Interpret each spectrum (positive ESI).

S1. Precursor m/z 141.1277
	57.0345/12 C3H5O+ (C6H12 lost)
	57.0709/18 C4H9+ (C5H8O lost)
	67.0552/26 C5H7+ (C4H10O lost)
	71.0501/16 C4H7O+ (C5H10 lost)
	81.0707/49 C6H9+ (C3H8O lost)
	83.0863/11 C6H11+ (C3H6O lost)
	85.0292/12
	95.0500/14
	95.0863/100 C7H11+ (C2H6O lost)
	97.0656/13 C6H9O+ (C3H8 lost)
	99.0447/13
	99.0811/26 C6H11O+ (C3H6 lost)
	123.0810/34
	123.1173/21 C9H15+ (H2O lost)
ID: Ion C9H17O+, likely [M+H]+ of C9H16O; structure open. It comes off at 14.2 min.

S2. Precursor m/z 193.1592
	91.0550/11 C7H7+ (C6H14O lost)
	93.0706/9 C7H9+ (C6H12O lost)
	95.0863/26 C7H11+ (C6H10O lost)
	105.0706/16 C8H9+ (C5H12O lost)
	107.0863/11 C8H11+ (C5H10O lost)
	109.1018/38 C8H13+ (C5H8O lost)
	119.0861/42 C9H11+ (C4H10O lost)
	133.1017/77 C10H13+ (C3H8O lost)
	135.1173/25 C10H15+ (C3H6O lost)
	137.0966/15 C9H13O+ (C4H8 lost)
	147.1173/23 C11H15+ (C2H6O lost)
	175.1132/12
	175.1487/100 C13H19+ (H2O lost)
	193.1595/30 precursor
ID: Composition C13H21O+; not identified further. It comes off at 14.2 min.

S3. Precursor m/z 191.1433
	99.0812/5 C6H11O+ (C7H8 lost)
	107.0862/11 C8H11+ (C5H8O lost)
	108.9049/7
	109.1019/5 C8H13+ (C5H6O lost)
	121.1018/9 C9H13+ (C4H6O lost)
	131.0861/7 C10H11+ (C3H8O lost)
	133.1017/100 C10H13+ (C3H6O lost)
	135.0810/7 C9H11O+ (C4H8 lost)
	137.0965/18 C9H13O+ (C4H6 lost)
	145.1016/6 C11H13+ (C2H6O lost)
	149.1330/13 C11H17+ (C2H2O lost)
	149.9313/5
	173.1329/9 C13H17+ (H2O lost)
	191.1437/14 precursor
ID: Composition C13H19O+; not identified further. It comes off at 14.2 min.

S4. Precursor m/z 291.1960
	81.0707/26 C6H9+
	91.0549/28 C7H7+
	95.0863/27 C7H11+ (C11H16O3 lost)
	119.0861/27 C9H11+ (C9H16O3 lost)
	131.0861/33 C10H11+ (C8H16O3 lost)
	133.1016/100 C10H13+ (C8H14O3 lost)
	135.0446/31 C8H7O2+ (C10H20O lost)
	145.1016/30 C11H13+ (C7H14O3 lost)
	147.1173/44 C11H15+ (C7H12O3 lost)
	175.1123/50 C12H15O+ (C6H12O2 lost)
	193.1230/45 C12H17O2+ (C6H10O lost)
	255.1754/29 C18H23O+ (2 H2O lost)
	273.1858/71 C18H25O2+ (H2O lost)
	291.1962/98 precursor
ID: Composition C18H27O3+; not identified further. It comes off at 14.2 min.

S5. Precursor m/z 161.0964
	87.0449/8
	91.0552/6 C7H7+ (C4H6O lost)
	97.0655/4 C6H9O+ (C5H4 lost)
	101.0604/12
	105.0705/14 C8H9+ (C3H4O lost)
	117.0705/6 C9H9+ (C2H4O lost)
	119.0690/4
	119.0862/10 C9H11+ (C2H2O lost)
	125.0602/4
	129.0552/8
	133.0654/27 C9H9O+ (C2H4 lost)
	133.1016/13 C10H13+ (CO lost)
	143.0861/7 C11H11+ (H2O lost)
	161.0966/100 precursor
ID: Composition C11H13O+; not identified further. It comes off at 14.2 min.

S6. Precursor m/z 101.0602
	55.0552/85 C4H7+ (CH2O2 lost)
	59.0502/26 C3H7O+ (C2H2O lost)
	83.0499/100 C5H7O+ (H2O lost)
	101.0604/30 precursor
ID: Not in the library, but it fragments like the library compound (Cc1cc(O)c(C)o1) offset by -12.0000 = -C. That gives C5H8O2 ([M+H]+). Treat the relationship as a lead only. It comes off at 14.2 min.

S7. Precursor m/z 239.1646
	95.0863/11 C7H11+ (C7H12O3 lost)
	111.0447/100 C6H7O2+ (C8H16O lost)
	111.0810/32 C7H11O+ (C7H12O2 lost)
	113.0603/15 C6H9O2+ (C8H14O lost)
	121.1018/28 C9H13+ (C5H10O3 lost)
	123.0811/61 C8H11O+ (C6H12O2 lost)
	163.1123/37 C11H15O+ (C3H8O2 lost)
	175.1125/23 C12H15O+ (C2H8O2 lost)
	193.1229/25 C12H17O2+ (C2H6O lost)
	203.1075/15
	203.1437/11 C14H19O+ (2 H2O lost)
	221.0827/16
	221.1179/23
	221.1537/16
ID: Composition C14H23O3+; not identified further. It comes off at 14.2 min.

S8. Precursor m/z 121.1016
	53.0396/6 C4H5+ (C5H8 lost)
	67.0552/7 C5H7+ (C4H6 lost)
	77.0396/6 C6H5+ (C3H8 lost)
	79.0551/20 C6H7+ (C3H6 lost)
	84.9605/22
	91.0550/33 C7H7+ (C2H6 lost)
	93.0707/100 C7H9+ (C2H4 lost)
	94.0660/4
	95.0500/29
	103.0550/15
	105.0456/13
	105.0705/26 C8H9+ (CH4 lost)
	119.0861/4
	121.1018/56 precursor
ID: Composition C9H13+; not identified further. It comes off at 14.2 min.
Structure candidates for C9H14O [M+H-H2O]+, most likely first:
6% 2-methylocta-3,5,7-trien-2-ol, C=CC=CC=CC(C)(C)O
6% nona-3,5,7-trien-2-ol, CC=CC=CC=CC(C)O
4% 2,6-dimethylhept-5-en-3-yn-2-ol, CC(C)=CC#CC(C)(C)O
84% none of these

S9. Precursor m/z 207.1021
	71.0501/6 C4H7O+ (C8H8O2 lost)
	91.0550/6 C7H7+ (C5H8O3 lost)
	99.0448/40 C5H7O2+ (C7H8O lost)
	105.0706/13 C8H9+ (C4H6O3 lost)
	119.0861/19 C9H11+ (C3H4O3 lost)
	121.0654/6 C8H9O+ (C4H6O2 lost)
	133.1017/25 C10H13+ (C2H2O3 lost)
	143.0861/9 C11H11+ (CH2O2 + H2O lost)
	146.0731/8
	147.0809/49 C10H11O+ (C2H4O2 lost)
	161.0966/100 C11H13O+ (CH2O2 lost)
	174.0682/6
	189.0918/31 C12H13O2+ (H2O lost)
	207.1016/9 precursor
ID: Composition C12H15O3+; not identified further. It comes off at 14.2 min.

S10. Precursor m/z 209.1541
	81.0707/12 C6H9+ (C7H12O2 lost)
	95.0863/11 C7H11+ (C6H10O2 lost)
	107.0862/31 C8H11+ (C5H10O2 lost)
	109.0654/16 C7H9O+ (C6H12O lost)
	109.1018/13 C8H13+ (C5H8O2 lost)
	121.1017/26 C9H13+ (C4H8O2 lost)
	133.1016/100 C10H13+ (C3H8O2 lost)
	135.0809/29 C9H11O+ (C4H10O lost)
	137.0965/77 C9H13O+ (C4H8O lost)
	149.0966/12 C10H13O+ (C3H8O lost)
	149.1329/30 C11H17+ (C2H4O2 lost)
	151.1122/26 C10H15O+ (C3H6O lost)
	173.1330/14 C13H17+ (2 H2O lost)
	191.1436/18 C13H19O+ (H2O lost)
ID: Composition C13H21O2+; not identified further. It comes off at 14.3 min.

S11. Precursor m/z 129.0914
	55.0188/8 C3H3O+ (C4H10O lost)
	55.0553/67 C4H7+ (C3H6O2 lost)
	59.0502/16 C3H7O+ (C4H6O lost)
	69.0708/100 C5H9+ (C2H4O2 lost)
	71.0501/27 C4H7O+ (C3H6O lost)
	73.0656/11 C4H9O+ (C3H4O lost)
	83.0500/24 C5H7O+ (C2H6O lost)
	83.0863/96 C6H11+ (CH2O2 lost)
	84.0452/10
	93.0706/7 C7H9+ (2 H2O lost)
	101.0603/12 C5H9O2+ (C2H4 lost)
	111.0446/20
	111.0810/34 C7H11O+ (H2O lost)
	129.0916/20 precursor
ID: Ion C7H13O2+, likely [M+H]+ of C7H12O2; structure open. It comes off at 14.3 min.

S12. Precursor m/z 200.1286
	57.0709/10 C4H9+ (C6H9NO3 lost)
	69.0708/13 C5H9+ (C5H9NO3 lost)
	71.0501/28 C4H7O+ (C6H11NO2 lost)
	84.0816/54 C5H10N+ (C5H8O3 lost)
	88.0764/6 C4H10NO+ (C6H8O2 lost)
	89.0605/26 C4H9O2+ (C6H9NO lost)
	95.0863/7 C7H11+ (C3H7NO3 lost)
	98.0608/7 C5H8NO+ (C5H10O2 lost)
	111.1174/6 C8H15+ (C2H3NO3 lost)
	113.0603/5 C6H9O2+ (C4H9NO lost)
	126.1283/5 C8H16N+ (C2H2O3 lost)
	130.0867/7 C6H12NO2+ (C4H6O lost)
	154.1231/100 C9H16NO+ (CH2O2 lost)
	200.1288/42 precursor
ID: Composition C10H18NO3+; not identified further. It comes off at 14.3 min.
Structure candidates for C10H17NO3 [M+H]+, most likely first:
15% CC(C)CC1=NC(C)(C(C)O)OC1=O
85% none of these

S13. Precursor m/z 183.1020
	81.0707/43 C6H9+ (C4H6O3 lost)
	95.0863/71 C7H11+ (C3H4O3 lost)
	105.0342/44 C7H5O+ (C3H10O2 lost)
	109.0654/31 C7H9O+ (C3H6O2 lost)
	109.1018/58 C8H13+ (C2H2O3 lost)
	123.0446/36 C7H7O2+ (C3H8O lost)
	123.0810/100 C8H11O+ (C2H4O2 lost)
	123.1174/55
	124.0524/32 C7H8O2+•
	137.0966/39 C9H13O+ (CH2O2 lost)
	139.0758/30 C8H11O2+ (C2H4O lost)
	147.1172/32
	155.0708/64 C8H11O3+ (C2H4 lost)
	165.1280/35
ID: Ion C10H15O3+, likely [M+H]+ of C10H14O3; structure open. It comes off at 14.3 min.

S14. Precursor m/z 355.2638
	81.0707/34 C6H9+
	93.0707/19 C7H9+
	95.0863/27 C7H11+
	105.0705/19 C8H9+
	107.0862/30 C8H11+
	109.1018/23 C8H13+
	119.0861/20 C9H11+
	121.1018/25 C9H13+
	123.1174/19 C9H15+
	133.1016/21 C10H13+
	145.1016/19 C11H13+
	159.1173/22 C12H15+ (C12H20O2 lost)
	213.1644/29 C16H21+ (C8H14O2 lost)
	355.2643/100 precursor
ID: Composition C24H35O2+; not identified further. It comes off at 14.3 min.

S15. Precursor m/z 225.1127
	71.0501/7 C4H7O+ (C8H10O3 lost)
	97.0656/7 C6H9O+ (C6H8O3 lost)
	99.0448/69 C5H7O2+ (C7H10O2 lost)
	105.0706/10 C8H9+ (C4H8O4 lost)
	119.0861/15 C9H11+ (C3H6O4 lost)
	133.1017/21 C10H13+ (C2H4O4 lost)
	143.0860/12 C11H11+ (CH6O4 lost)
	147.0809/34 C10H11O+ (C2H6O3 lost)
	161.0966/100 C11H13O+ (CH2O2 + H2O lost)
	165.0916/9 C10H13O2+ (C2H4O2 lost)
	179.1071/9 C11H15O2+ (CH2O2 lost)
	189.0918/23 C12H13O2+ (2 H2O lost)
	207.1023/8 C12H15O3+ (H2O lost)
	225.1122/8 precursor
ID: Composition C12H17O4+; not identified further. It comes off at 14.3 min.

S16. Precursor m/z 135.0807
	59.0502/12 C3H7O+ (C6H4 lost)
	73.0293/5
	73.0657/54
	77.0394/6 C6H5+ (C3H6O lost)
	79.0551/26 C6H7+ (C3H4O lost)
	89.0605/11
	91.0549/11 C7H7+ (C2H4O lost)
	93.0706/20 C7H9+ (C2H2O lost)
	95.0499/33 C6H7O+ (C3H4 lost)
	105.0454/14
	107.0498/100 C7H7O+ (C2H4 lost)
	107.0863/37 C8H11+ (CO lost)
	118.0658/6
	135.0809/41 precursor
ID: Composition C9H11O+; not identified further. It comes off at 14.3 min.

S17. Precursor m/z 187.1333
	57.0709/10 C4H9+ (C6H10O3 lost)
	62.0610/15
	67.0552/19 C5H7+ (C5H12O3 lost)
	81.0707/41 C6H9+ (C4H10O3 lost)
	83.0863/14 C6H11+ (C4H8O3 lost)
	93.0706/11 C7H9+ (C3H10O3 lost)
	95.0861/12 C7H11+ (C3H8O3 lost)
	109.0654/15 C7H9O+ (C3H10O2 lost)
	109.1018/30 C8H13+ (C2H6O3 lost)
	123.1173/100 C9H15+ (CH2O2 + H2O lost)
	127.0759/12 C7H11O2+ (C3H8O lost)
	133.1016/18 C10H13+ (3 H2O lost)
	151.1122/13 C10H15O+ (2 H2O lost)
	169.1227/11 C10H17O2+ (H2O lost)
ID: Ion C10H19O3+, likely [M+H]+ of C10H18O3; structure open. It comes off at 14.3 min.

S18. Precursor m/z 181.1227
	93.0706/20 C7H9+ (C4H8O2 lost)
	107.0862/25 C8H11+ (C3H6O2 lost)
	119.0860/11 C9H11+ (C2H6O2 lost)
	121.0656/14 C8H9O+ (C3H8O lost)
	121.1018/100 C9H13+ (C2H4O2 lost)
	123.0810/59 C8H11O+ (C3H6O lost)
	135.0446/10
	135.0811/12 C9H11O+ (C2H6O lost)
	135.1174/21 C10H15+ (CH2O2 lost)
	137.0603/16 C8H9O2+ (C3H8 lost)
	145.1017/13 C11H13+ (2 H2O lost)
	163.0757/9
	163.1122/40 C11H15O+ (H2O lost)
	181.1228/46 precursor
ID: Composition C11H17O2+; not identified further. It comes off at 14.3 min.

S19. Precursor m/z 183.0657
	81.0707/22 C6H9+ (C3H2O4 lost)
	95.0862/48 C7H11+ (C2O4 lost)
	105.0341/21 C7H5O+ (C2H6O3 lost)
	109.1018/27
	123.0810/100
	123.1174/30
	124.0524/59 C7H8O2+•
	137.0965/31
	139.0758/63 C8H11O2+ (CO2 lost)
	155.0708/26 C8H11O3+ (CO lost)
	165.0552/36 C9H9O3+ (H2O lost)
	165.0917/22
	165.1281/19
	183.0655/62 precursor
ID: Composition C9H11O4+; not identified further. It comes off at 14.3 min.
Structure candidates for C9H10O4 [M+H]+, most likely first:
25% 3,5-dimethoxybenzoic acid, COc1cc(OC)cc(C(=O)O)c1
75% none of these

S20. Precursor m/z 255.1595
	93.0706/38 C7H9+ (C7H14O4 lost)
	95.0863/27 C7H11+ (C7H12O4 lost)
	109.1018/52 C8H13+ (C6H10O4 lost)
	119.0861/31 C9H11+ (C5H12O4 lost)
	133.1017/59 C10H13+ (C4H10O4 lost)
	151.1122/57 C10H15O+ (C4H8O3 lost)
	159.1173/100 C12H15+ (C2H8O4 lost)
	161.0966/33 C11H13O+ (C3H10O3 lost)
	173.1331/44 C13H17+ (CH6O4 lost)
	177.1280/53 C12H17O+ (C2H6O3 lost)
	191.1438/39 C13H19O+ (CH2O2 + H2O lost)
	201.1282/30 C14H17O+ (3 H2O lost)
	209.1544/63 C13H21O2+ (CH2O2 lost)
	219.1386/52 C14H19O2+ (2 H2O lost)
ID: Ion C14H23O4+, likely [M+H]+ of C14H22O4; structure open. It comes off at 14.3 min.

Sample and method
Organism or sample type: Mus musculus
Acquired on: Q-Exactive
Study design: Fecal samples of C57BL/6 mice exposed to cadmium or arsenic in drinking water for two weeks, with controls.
Material: feces
Medium: drinking water
Time: 2 weeks exposure
Method: nanoLC Q-Exactive positive DDA
Strain: C57BL/6
Dataset: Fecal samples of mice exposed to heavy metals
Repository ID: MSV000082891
